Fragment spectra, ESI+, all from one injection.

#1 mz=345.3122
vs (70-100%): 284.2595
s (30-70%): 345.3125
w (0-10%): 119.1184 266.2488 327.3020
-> Best ion formula, uncertain: C19H41N2O3+. Estimated probability 0.54. Observed at 4.4 min.
Fragment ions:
  345.3125: precursor
  284.2595: C17H34NO2+ loss of C2H7NO
Candidates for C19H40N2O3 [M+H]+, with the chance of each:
  C[N+](C)([O-])CCCNC(=O)CCCCCCCCCCCCCO (in silico), p=0.13
  not listed, p=0.87

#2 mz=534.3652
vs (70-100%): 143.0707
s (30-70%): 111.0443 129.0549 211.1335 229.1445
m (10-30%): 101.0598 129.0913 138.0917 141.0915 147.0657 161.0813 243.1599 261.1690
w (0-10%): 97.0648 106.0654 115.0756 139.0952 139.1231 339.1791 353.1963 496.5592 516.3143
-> Ion C27H52NO9+, likely [M+NH4]+ of C27H48O9; structure open. Estimated probability 0.96. Observed at 3.7 min.
Fragment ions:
  243.1599: C13H23O4+
  229.1445: C12H21O4+
  211.1335: C12H19O3+
  161.0813: C7H13O4+
  147.0657: C6H11O4+
  143.0707: C7H11O3+
  141.0915: C8H13O2+
  129.0913: C7H13O2+
  129.0549: C6H9O3+
  115.0756: C6H11O2+
  111.0443: C6H7O2+
  101.0598: C5H9O2+
  97.0648: C6H9O+

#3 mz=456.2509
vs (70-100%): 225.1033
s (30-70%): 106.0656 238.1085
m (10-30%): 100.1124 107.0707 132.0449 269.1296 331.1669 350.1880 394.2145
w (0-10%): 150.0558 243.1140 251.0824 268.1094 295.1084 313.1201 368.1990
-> Ion C25H34N3O5+, likely [M+H]+ of C25H33N3O5; structure open. Class: Benzene and substituted derivatives. Estimated probability 0.98. Observed at 3.4 min.
Fragment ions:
  394.2145: C23H28N3O3+ loss of C2H6O2
  368.1990: C21H26N3O3+ loss of C4H8O2
  350.1880: C21H24N3O2+ loss of C4H10O3
  331.1669: C18H23N2O4+ loss of C7H11NO
  269.1296: C16H17N2O2+ loss of C9H17NO3
  268.1094: C15H14N3O2+ loss of C10H20O3
  251.0824: C15H11N2O2+
  238.1085: C12H16NO4+
  225.1033: C14H13N2O+
  132.0449: C8H6NO+
  107.0707: C4H11O3+
  106.0656: C7H8N+
  100.1124: C6H14N+
Candidates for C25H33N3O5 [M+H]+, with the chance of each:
  O=C(Nc1ccc(Cc2ccc(NC(=O)OCCOCCO)cc2)cc1)NC1CCCCC1 (in silico), p=0.13
  not listed, p=0.87

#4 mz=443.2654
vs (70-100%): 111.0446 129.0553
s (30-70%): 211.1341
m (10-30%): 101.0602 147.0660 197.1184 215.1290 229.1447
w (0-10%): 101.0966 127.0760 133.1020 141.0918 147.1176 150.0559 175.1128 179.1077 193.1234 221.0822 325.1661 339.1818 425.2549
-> Ion formula C23H39O8+; adduct and structure open. Estimated probability 0.97. Observed at 4.5 min.
Fragment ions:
  229.1447: C12H21O4+
  215.1290: C11H19O4+
  211.1341: C12H19O3+
  197.1184: C11H17O3+
  193.1234: C12H17O2+
  179.1077: C11H15O2+
  147.0660: C6H11O4+
  141.0918: C8H13O2+
  129.0553: C6H9O3+
  111.0446: C6H7O2+
  101.0602: C5H9O2+

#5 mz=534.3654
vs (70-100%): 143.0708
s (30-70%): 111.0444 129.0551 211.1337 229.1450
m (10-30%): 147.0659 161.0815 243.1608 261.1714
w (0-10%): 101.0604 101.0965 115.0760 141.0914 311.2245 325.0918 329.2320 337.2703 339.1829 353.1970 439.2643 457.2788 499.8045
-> Ion C27H52NO9+, likely [M+NH4]+ of C27H48O9; structure open. Estimated probability 0.98. Observed at 3.9 min.
Fragment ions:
  261.1714: C13H25O5+
  243.1608: C13H23O4+
  229.1450: C12H21O4+
  211.1337: C12H19O3+
  161.0815: C7H13O4+
  147.0659: C6H11O4+
  143.0708: C7H11O3+
  141.0914: C8H13O2+
  129.0551: C6H9O3+
  115.0760: C6H11O2+
  111.0444: C6H7O2+
  101.0604: C5H9O2+

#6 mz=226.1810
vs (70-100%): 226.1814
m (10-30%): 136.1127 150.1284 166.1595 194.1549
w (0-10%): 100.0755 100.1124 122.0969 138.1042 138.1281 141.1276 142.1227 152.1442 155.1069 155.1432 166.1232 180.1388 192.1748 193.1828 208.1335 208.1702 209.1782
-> Ion formula C13H24NO2+; adduct and structure open. Estimated probability 0.99. Observed at 0.5 min.
Fragment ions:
  226.1814: precursor
  208.1702: C13H22NO+ loss of H2O
  194.1549: C12H20NO+ loss of CH4O
  180.1388: C11H18NO+ loss of C2H6O
  166.1595: C11H20N+ loss of C2H4O2
  166.1232: C10H16NO+ loss of C3H8O
  155.1432: C10H19O+ loss of C3H5NO
  155.1069: C9H15O2+ loss of C4H9N
  152.1442: C10H18N+ loss of C3H6O2
  150.1284: C10H16N+ loss of C3H8O2
  142.1227: C8H16NO+ loss of C5H8O
  141.1276: C9H17O+ loss of C4H7NO
  138.1281: C9H16N+ loss of C4H8O2
  136.1127: C9H14N+ loss of C4H10O2
  122.0969: C8H12N+ loss of C5H12O2
  100.1124: C6H14N+ loss of C7H10O2
  100.0755: C5H10NO+ loss of C8H14O

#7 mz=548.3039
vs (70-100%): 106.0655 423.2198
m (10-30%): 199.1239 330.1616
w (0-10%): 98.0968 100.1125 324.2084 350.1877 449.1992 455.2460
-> Ion C34H38N5O2+, likely [M+H]+ of C34H37N5O2; structure open. Class: Benzene and substituted derivatives. Estimated probability 0.97. Observed at 4.2 min.
Fragment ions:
  455.2460: C28H31N4O2+ loss of C6H7N
  449.1992: C28H25N4O2+ loss of C6H13N
  423.2198: C27H27N4O+ loss of C7H11NO
  350.1877: C21H24N3O2+ loss of C13H14N2
  330.1616: C21H20N3O+
  199.1239: C13H15N2+
  106.0655: C7H8N+
  100.1125: C6H14N+
  98.0968: C6H12N+
Candidates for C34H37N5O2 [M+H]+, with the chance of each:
  Nc1ccc(Cc2ccc(NC(=O)Nc3ccc(Cc4ccc(NC(=O)NC5CCCCC5)cc4)cc3)cc2)cc1 (in silico), p=0.14
  not listed, p=0.86

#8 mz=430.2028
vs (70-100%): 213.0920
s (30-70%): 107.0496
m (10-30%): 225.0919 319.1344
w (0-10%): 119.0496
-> Ion C27H28NO4+, likely [M+NH4]+ of C27H24O4; structure open. Class: Diarylheptanoids. Estimated probability 0.96. Observed at 3.2 min.
Fragment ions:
  319.1344: C21H19O3+ loss of C6H9NO
  225.0919: C15H13O2+
  213.0920: C14H13O2+
  107.0496: C7H7O+
Candidates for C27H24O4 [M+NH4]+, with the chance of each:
  Oc1ccccc1Cc1cccc(Cc2cccc(Cc3ccccc3O)c2O)c1O, p=0.25
  Oc1ccc(Cc2cc(Cc3ccc(O)c(Cc4ccc(O)cc4)c3)ccc2O)cc1, p=0.14
  Oc1ccccc1Cc1ccc(O)c(Cc2cc(Cc3ccccc3O)ccc2O)c1, p=0.05
  Oc1ccc(Cc2ccc(O)c(Cc3cc(Cc4ccc(O)cc4)ccc3O)c2)cc1, p=0.04
  not listed, p=0.52

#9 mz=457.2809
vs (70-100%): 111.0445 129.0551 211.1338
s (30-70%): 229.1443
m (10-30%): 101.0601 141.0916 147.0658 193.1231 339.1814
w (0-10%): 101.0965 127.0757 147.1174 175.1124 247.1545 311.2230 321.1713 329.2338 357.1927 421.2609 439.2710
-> Best ion formula, uncertain: C24H41O8+. Estimated probability 0.82. Observed at 3.7 min.
Fragment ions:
  439.2710: C24H39O7+ loss of H2O
  339.1814: C18H27O6+ loss of C6H14O2
  329.2338: C18H33O5+ loss of C6H8O3
  229.1443: C12H21O4+
  211.1338: C12H19O3+
  193.1231: C12H17O2+
  175.1124: C12H15O+
  147.1174: C11H15+
  147.0658: C6H11O4+
  141.0916: C8H13O2+
  129.0551: C6H9O3+
  111.0445: C6H7O2+
  101.0965: C6H13O+
  101.0601: C5H9O2+

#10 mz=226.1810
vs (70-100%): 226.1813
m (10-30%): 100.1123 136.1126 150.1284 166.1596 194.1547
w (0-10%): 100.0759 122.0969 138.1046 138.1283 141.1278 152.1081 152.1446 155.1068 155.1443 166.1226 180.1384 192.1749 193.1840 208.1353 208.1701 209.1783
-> Ion formula C13H24NO2+; adduct and structure open. Estimated probability 0.99. Observed at 0.7 min.
Fragment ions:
  226.1813: precursor
  208.1701: C13H22NO+ loss of H2O
  194.1547: C12H20NO+ loss of CH4O
  180.1384: C11H18NO+ loss of C2H6O
  166.1596: C11H20N+ loss of C2H4O2
  166.1226: C10H16NO+ loss of C3H8O
  155.1443: C10H19O+ loss of C3H5NO
  155.1068: C9H15O2+ loss of C4H9N
  152.1446: C10H18N+ loss of C3H6O2
  152.1081: C9H14NO+ loss of C4H10O
  150.1284: C10H16N+ loss of C3H8O2
  141.1278: C9H17O+ loss of C4H7NO
  138.1283: C9H16N+ loss of C4H8O2
  136.1126: C9H14N+ loss of C4H10O2
  122.0969: C8H12N+ loss of C5H12O2
  100.1123: C6H14N+ loss of C7H10O2
  100.0759: C5H10NO+ loss of C8H14O

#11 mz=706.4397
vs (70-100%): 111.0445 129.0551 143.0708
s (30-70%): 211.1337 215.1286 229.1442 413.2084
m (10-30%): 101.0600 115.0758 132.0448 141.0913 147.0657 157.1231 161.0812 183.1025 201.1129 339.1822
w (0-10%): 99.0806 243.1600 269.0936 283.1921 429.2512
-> Ion C35H64NO13+, likely [M+NH4]+ of C35H60O13; structure open. Estimated probability 0.92. Observed at 4.3 min.
Fragment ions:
  429.2512: C22H37O8+
  339.1822: C18H27O6+
  283.1921: C16H27O4+
  243.1600: C13H23O4+
  229.1442: C12H21O4+
  215.1286: C11H19O4+
  211.1337: C12H19O3+
  201.1129: C10H17O4+
  183.1025: C10H15O3+
  161.0812: C7H13O4+
  157.1231: C9H17O2+
  147.0657: C6H11O4+
  143.0708: C7H11O3+
  141.0913: C8H13O2+
  129.0551: C6H9O3+
  115.0758: C6H11O2+
  111.0445: C6H7O2+
  101.0600: C5H9O2+
  99.0806: C6H11O+

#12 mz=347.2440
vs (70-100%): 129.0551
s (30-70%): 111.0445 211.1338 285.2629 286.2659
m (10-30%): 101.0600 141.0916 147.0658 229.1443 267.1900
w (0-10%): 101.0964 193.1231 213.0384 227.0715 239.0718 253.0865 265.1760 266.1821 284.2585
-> Ion C18H35O6+, likely [M+H]+ of C18H34O6; structure open. Estimated probability 0.96. Observed at 3.2 min.
Fragment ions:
  229.1443: C12H21O4+ loss of C6H14O2
  147.0658: C6H11O4+
  141.0916: C8H13O2+
  129.0551: C6H9O3+
  111.0445: C6H7O2+
  101.0964: C6H13O+
  101.0600: C5H9O2+
Candidates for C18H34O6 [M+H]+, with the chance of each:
  bis(4-hydroxyhexyl) hexanedioate, CCC(O)CCCOC(=O)CCCCC(=O)OCCCC(O)CC, p=0.06
  bis(3-hydroxyhexyl) hexanedioate, CCCC(O)CCOC(=O)CCCCC(=O)OCCC(O)CCC, p=0.04
  bis(6-hydroxyhexyl) hexanedioate, O=C(CCCCC(=O)OCCCCCCO)OCCCCCCO, p=0.04
  bis(2-hydroxyhexyl) hexanedioate, CCCCC(O)COC(=O)CCCCC(=O)OCC(O)CCCC, p=0.03
  not listed, p=0.83

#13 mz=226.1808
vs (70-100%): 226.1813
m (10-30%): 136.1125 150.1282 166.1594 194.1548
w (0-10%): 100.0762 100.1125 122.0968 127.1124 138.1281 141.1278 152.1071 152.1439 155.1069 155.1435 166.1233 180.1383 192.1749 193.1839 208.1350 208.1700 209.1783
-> Ion formula C13H24NO2+; adduct and structure open. Estimated probability 0.99. Observed at 0.1 min.
Fragment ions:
  226.1813: precursor
  208.1700: C13H22NO+ loss of H2O
  194.1548: C12H20NO+ loss of CH4O
  180.1383: C11H18NO+ loss of C2H6O
  166.1594: C11H20N+ loss of C2H4O2
  166.1233: C10H16NO+ loss of C3H8O
  155.1435: C10H19O+ loss of C3H5NO
  155.1069: C9H15O2+ loss of C4H9N
  152.1439: C10H18N+ loss of C3H6O2
  152.1071: C9H14NO+ loss of C4H10O
  150.1282: C10H16N+ loss of C3H8O2
  141.1278: C9H17O+ loss of C4H7NO
  138.1281: C9H16N+ loss of C4H8O2
  136.1125: C9H14N+ loss of C4H10O2
  127.1124: C8H15O+ loss of C5H9NO
  122.0968: C8H12N+ loss of C5H12O2
  100.1125: C6H14N+ loss of C7H10O2
  100.0762: C5H10NO+ loss of C8H14O

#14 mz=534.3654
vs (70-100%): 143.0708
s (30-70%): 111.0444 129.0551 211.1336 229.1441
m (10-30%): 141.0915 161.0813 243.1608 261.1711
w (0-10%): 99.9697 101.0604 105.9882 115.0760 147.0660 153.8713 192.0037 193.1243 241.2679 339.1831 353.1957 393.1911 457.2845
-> Ion C27H52NO9+, likely [M+NH4]+ of C27H48O9; structure open. Estimated probability 0.98. Observed at 4.0 min.
Fragment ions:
  261.1711: C13H25O5+
  243.1608: C13H23O4+
  229.1441: C12H21O4+
  211.1336: C12H19O3+
  161.0813: C7H13O4+
  147.0660: C6H11O4+
  143.0708: C7H11O3+
  141.0915: C8H13O2+
  129.0551: C6H9O3+
  115.0760: C6H11O2+
  111.0444: C6H7O2+
  101.0604: C5H9O2+

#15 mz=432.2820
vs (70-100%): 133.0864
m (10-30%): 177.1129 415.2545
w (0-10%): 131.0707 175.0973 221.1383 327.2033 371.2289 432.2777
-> Nonaethylene glycol, OCCOCCOCCOCCOCCOCCOCCOCCOCCO; C18H38O10, [M+NH4]+. No standard was run. Class: Organooxygen compounds. Estimated probability 0.92. Observed at 2.6 min.
Fragment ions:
  432.2777: precursor
  415.2545: C18H39O10+ loss of NH3
  221.1383: C10H21O5+ (piece *CCOCCOCCOCCOCCO)
  177.1129: C8H17O4+ (piece *CCOCCOCCOCCO)
  133.0864: C6H13O3+ (piece *CCOCCOCCO)
Candidates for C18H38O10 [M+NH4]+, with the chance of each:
  Nonaethylene glycol, OCCOCCOCCOCCOCCOCCOCCOCCOCCO, p=0.92
  not listed, p=0.08

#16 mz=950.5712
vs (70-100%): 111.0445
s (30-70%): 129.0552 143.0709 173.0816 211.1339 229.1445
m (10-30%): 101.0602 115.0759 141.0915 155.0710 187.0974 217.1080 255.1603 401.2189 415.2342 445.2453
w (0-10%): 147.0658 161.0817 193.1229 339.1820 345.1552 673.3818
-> Ion C47H84NO18+, likely [M+NH4]+ of C47H80O18; structure open. Estimated probability 0.94. Observed at 4.6 min.
Fragment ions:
  673.3818: C34H57O13+
  445.2453: C22H37O9+
  415.2342: C21H35O8+
  401.2189: C20H33O8+
  345.1552: C16H25O8+
  339.1820: C18H27O6+
  255.1603: C14H23O4+
  229.1445: C12H21O4+
  217.1080: C10H17O5+
  211.1339: C12H19O3+
  193.1229: C12H17O2+
  187.0974: C9H15O4+
  173.0816: C8H13O4+
  161.0817: C7H13O4+
  155.0710: C8H11O3+
  147.0658: C6H11O4+
  143.0709: C7H11O3+
  141.0915: C8H13O2+
  129.0552: C6H9O3+
  115.0759: C6H11O2+
  111.0445: C6H7O2+
  101.0602: C5H9O2+

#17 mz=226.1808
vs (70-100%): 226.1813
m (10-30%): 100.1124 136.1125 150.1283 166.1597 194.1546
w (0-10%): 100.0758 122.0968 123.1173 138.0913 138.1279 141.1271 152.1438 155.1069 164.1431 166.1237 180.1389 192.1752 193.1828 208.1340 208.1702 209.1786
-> Ion C13H24NO2+, likely [M+H]+ of C13H23NO2; structure open. Estimated probability 0.86. Observed at 0.3 min.
Fragment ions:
  226.1813: precursor
  208.1702: C13H22NO+ loss of H2O
  194.1546: C12H20NO+ loss of CH4O
  180.1389: C11H18NO+ loss of C2H6O
  166.1597: C11H20N+ loss of C2H4O2
  166.1237: C10H16NO+ loss of C3H8O
  164.1431: C11H18N+ loss of C2H6O2
  155.1069: C9H15O2+ loss of C4H9N
  152.1438: C10H18N+ loss of C3H6O2
  150.1283: C10H16N+ loss of C3H8O2
  141.1271: C9H17O+ loss of C4H7NO
  138.1279: C9H16N+ loss of C4H8O2
  138.0913: C8H12NO+ loss of C5H12O
  136.1125: C9H14N+ loss of C4H10O2
  123.1173: C9H15+ loss of C4H9NO2
  122.0968: C8H12N+ loss of C5H12O2
  100.1124: C6H14N+ loss of C7H10O2
  100.0758: C5H10NO+ loss of C8H14O

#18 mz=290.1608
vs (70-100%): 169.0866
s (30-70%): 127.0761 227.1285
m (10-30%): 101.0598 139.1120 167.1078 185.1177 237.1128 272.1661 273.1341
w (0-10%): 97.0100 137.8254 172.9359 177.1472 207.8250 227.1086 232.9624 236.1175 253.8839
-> Ion formula C13H24NO6+; adduct and structure open. Estimated probability 0.99. Observed at 0.2 min.
Fragment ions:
  273.1341: C13H21O6+ loss of NH3
  237.1128: C13H17O4+ loss of 2 H2O + NH3
  227.1285: C12H19O4+ loss of CH5NO2
  185.1177: C10H17O3+ loss of C3H7NO3
  169.0866: C9H13O3+ loss of C4H11NO3
  167.1078: C10H15O2+ loss of C3H9NO4
  139.1120: C9H15O+ loss of C4H9NO5
  127.0761: C7H11O2+ loss of C6H13NO4
  101.0598: C5H9O2+ loss of C8H15NO4

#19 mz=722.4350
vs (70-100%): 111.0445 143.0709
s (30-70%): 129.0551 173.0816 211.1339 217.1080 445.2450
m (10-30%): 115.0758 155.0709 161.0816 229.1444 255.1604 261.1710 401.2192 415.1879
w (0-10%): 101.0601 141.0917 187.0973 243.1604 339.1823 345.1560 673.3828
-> Ion C35H64NO14+, likely [M+NH4]+ of C35H60O14; structure open. Estimated probability 0.98. Observed at 4.2 min.
Fragment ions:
  673.3828: C34H57O13+ loss of CH7NO
  445.2450: C22H37O9+
  401.2192: C20H33O8+
  345.1560: C16H25O8+
  339.1823: C18H27O6+
  261.1710: C13H25O5+
  255.1604: C14H23O4+
  243.1604: C13H23O4+
  229.1444: C12H21O4+
  217.1080: C10H17O5+
  211.1339: C12H19O3+
  187.0973: C9H15O4+
  173.0816: C8H13O4+
  161.0816: C7H13O4+
  155.0709: C8H11O3+
  143.0709: C7H11O3+
  141.0917: C8H13O2+
  129.0551: C6H9O3+
  115.0758: C6H11O2+
  111.0445: C6H7O2+
  101.0601: C5H9O2+

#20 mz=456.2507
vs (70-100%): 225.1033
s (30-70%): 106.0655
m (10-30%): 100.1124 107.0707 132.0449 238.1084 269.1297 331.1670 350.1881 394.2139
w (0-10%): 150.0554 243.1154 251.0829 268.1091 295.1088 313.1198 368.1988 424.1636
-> Ion C25H34N3O5+, likely [M+H]+ of C25H33N3O5; structure open. Class: Benzene and substituted derivatives. Estimated probability 0.98. Observed at 3.3 min.
Fragment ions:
  394.2139: C23H28N3O3+ loss of C2H6O2
  368.1988: C21H26N3O3+ loss of C4H8O2
  350.1881: C21H24N3O2+ loss of C4H10O3
  331.1670: C18H23N2O4+ loss of C7H11NO
  269.1297: C16H17N2O2+ loss of C9H17NO3
  268.1091: C15H14N3O2+ loss of C10H20O3
  251.0829: C15H11N2O2+
  238.1084: C12H16NO4+
  225.1033: C14H13N2O+
  132.0449: C8H6NO+
  107.0707: C4H11O3+
  106.0655: C7H8N+
  100.1124: C6H14N+
Candidates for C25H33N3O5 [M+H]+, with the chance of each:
  O=C(Nc1ccc(Cc2ccc(NC(=O)OCCOCCO)cc2)cc1)NC1CCCCC1 (in silico), p=0.13
  not listed, p=0.87

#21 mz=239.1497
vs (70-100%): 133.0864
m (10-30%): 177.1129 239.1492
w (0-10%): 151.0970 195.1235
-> pentaethylene glycol, OCCOCCOCCOCCOCCO; C10H22O6, [M+H]+. No standard was run. Class: Organooxygen compounds. Estimated probability 0.92. Observed at 2.4 min.
Fragment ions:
  239.1492: precursor
  195.1235: C8H19O5+ loss of C2H4O
  177.1129: C8H17O4+ (piece *CCOCCOCCOCCO)
  151.0970: C6H15O4+ (piece *OCCOCCOCCO)
  133.0864: C6H13O3+ (piece *CCOCCOCCO)
Candidates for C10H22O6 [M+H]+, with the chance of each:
  pentaethylene glycol, OCCOCCOCCOCCOCCO, p=0.92
  not listed, p=0.08

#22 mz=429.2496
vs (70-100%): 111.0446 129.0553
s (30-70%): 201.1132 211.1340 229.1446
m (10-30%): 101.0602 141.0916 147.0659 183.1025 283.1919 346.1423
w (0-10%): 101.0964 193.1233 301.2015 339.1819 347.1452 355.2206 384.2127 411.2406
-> Ion formula C22H37O8+; adduct and structure open. Estimated probability 0.96. Observed at 4.1 min.
Fragment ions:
  339.1819: C18H27O6+ loss of C4H10O2
  283.1919: C16H27O4+ loss of C6H10O4
  229.1446: C12H21O4+
  211.1340: C12H19O3+
  201.1132: C10H17O4+
  193.1233: C12H17O2+
  183.1025: C10H15O3+
  147.0659: C6H11O4+
  141.0916: C8H13O2+
  129.0553: C6H9O3+
  111.0446: C6H7O2+
  101.0602: C5H9O2+

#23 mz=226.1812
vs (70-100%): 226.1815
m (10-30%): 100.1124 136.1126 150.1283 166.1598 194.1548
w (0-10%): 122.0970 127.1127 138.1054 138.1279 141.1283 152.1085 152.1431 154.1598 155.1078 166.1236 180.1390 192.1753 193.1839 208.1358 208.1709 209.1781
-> Ion formula C13H24NO2+; adduct and structure open. Estimated probability 0.99. Observed at 0.8 min.
Fragment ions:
  226.1815: precursor
  208.1709: C13H22NO+ loss of H2O
  194.1548: C12H20NO+ loss of CH4O
  180.1390: C11H18NO+ loss of C2H6O
  166.1598: C11H20N+ loss of C2H4O2
  166.1236: C10H16NO+ loss of C3H8O
  155.1078: C9H15O2+ loss of C4H9N
  154.1598: C10H20N+ loss of C3H4O2
  152.1431: C10H18N+ loss of C3H6O2
  152.1085: C9H14NO+ loss of C4H10O
  150.1283: C10H16N+ loss of C3H8O2
  141.1283: C9H17O+ loss of C4H7NO
  138.1279: C9H16N+ loss of C4H8O2
  136.1126: C9H14N+ loss of C4H10O2
  127.1127: C8H15O+ loss of C5H9NO
  122.0970: C8H12N+ loss of C5H12O2
  100.1124: C6H14N+ loss of C7H10O2

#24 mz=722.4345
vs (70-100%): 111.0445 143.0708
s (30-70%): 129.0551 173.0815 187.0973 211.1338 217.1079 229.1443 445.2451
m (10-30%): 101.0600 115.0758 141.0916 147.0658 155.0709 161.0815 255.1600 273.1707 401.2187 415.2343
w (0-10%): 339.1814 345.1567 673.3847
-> Ion C35H64NO14+, likely [M+NH4]+ of C35H60O14; structure open. Estimated probability 0.98. Observed at 3.7 min.
Fragment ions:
  673.3847: C34H57O13+ loss of CH7NO
  445.2451: C22H37O9+
  415.2343: C21H35O8+
  401.2187: C20H33O8+
  345.1567: C16H25O8+
  339.1814: C18H27O6+
  273.1707: C14H25O5+
  255.1600: C14H23O4+
  229.1443: C12H21O4+
  217.1079: C10H17O5+
  211.1338: C12H19O3+
  187.0973: C9H15O4+
  173.0815: C8H13O4+
  161.0815: C7H13O4+
  155.0709: C8H11O3+
  147.0658: C6H11O4+
  143.0708: C7H11O3+
  141.0916: C8H13O2+
  129.0551: C6H9O3+
  115.0758: C6H11O2+
  111.0445: C6H7O2+
  101.0600: C5H9O2+

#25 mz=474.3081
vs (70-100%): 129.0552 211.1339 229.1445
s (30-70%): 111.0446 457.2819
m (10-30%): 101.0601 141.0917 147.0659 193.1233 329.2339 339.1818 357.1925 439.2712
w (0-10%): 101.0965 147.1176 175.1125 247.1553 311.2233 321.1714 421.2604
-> Ion formula C24H44NO8+; adduct and structure open. Estimated probability 0.97. Observed at 4.8 min.
Fragment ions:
  457.2819: C24H41O8+ loss of NH3
  439.2712: C24H39O7+ loss of H2O + NH3
  421.2604: C24H37O6+ loss of 2 H2O + NH3
  357.1925: C18H29O7+ loss of C6H15NO
  329.2339: C18H33O5+ loss of C6H11NO3
  311.2233: C18H31O4+ loss of C6H13NO4
  247.1553: C12H23O5+
  229.1445: C12H21O4+
  211.1339: C12H19O3+
  193.1233: C12H17O2+
  147.0659: C6H11O4+
  141.0917: C8H13O2+
  129.0552: C6H9O3+
  111.0446: C6H7O2+
  101.0601: C5H9O2+

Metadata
Source: Homo sapiens
MS platform: LTQ Orbitrap Velos
Sample: time: 24 h; material: cells; treatment: SARS-CoV-2 infection (USA-WA1/2020); strain: HEK293T-ACE2
Project: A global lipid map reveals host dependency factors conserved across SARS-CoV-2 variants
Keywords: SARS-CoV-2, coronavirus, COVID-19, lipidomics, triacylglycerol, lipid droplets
